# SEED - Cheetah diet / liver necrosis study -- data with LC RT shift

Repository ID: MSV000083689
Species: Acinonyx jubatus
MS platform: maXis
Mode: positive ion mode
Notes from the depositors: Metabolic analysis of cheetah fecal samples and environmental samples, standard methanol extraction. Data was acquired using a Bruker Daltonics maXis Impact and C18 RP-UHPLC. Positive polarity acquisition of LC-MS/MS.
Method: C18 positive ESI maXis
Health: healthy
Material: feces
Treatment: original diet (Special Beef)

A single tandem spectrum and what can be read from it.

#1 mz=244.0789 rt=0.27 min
[70.0667, 19], [72.0812, 23] (C4H10N+), [84.0796, 34], [98.9747, 12], [100.0399, 18] (C4H6NO2+), [100.0769, 24], [101.0579, 17], [110.0722, 20]
[110.9752, 9], [112.0526, 13], [112.1118, 10], [114.0552, 28] (C5H8NO2+), [121.0756, 9], [126.0903, 10] (C7H12NO+), [132.1019, 100] (C6H14NO2+), [139.0883, 8]
[143.0288, 9], [154.0864, 28], [155.0447, 9], [158.9972, 15], [163.9701, 32], [166.0993, 26], [172.0950, 29] (C6H15NNaO3+ loss of C2O3), [181.9791, 20]
[198.1274, 8], [226.0691, 11] (C8H13NNaO5+ loss of H2O), [229.1554, 27], [244.0793, 45] (C8H15NNaO6+ (precursor))

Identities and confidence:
1 (244.0789): Likely formula C8H15NO6 ([M+Na]+, ion C8H15NNaO6+). Class: Organooxygen compounds. Another ion of the same compound would help confirm this. (p = 0.91)
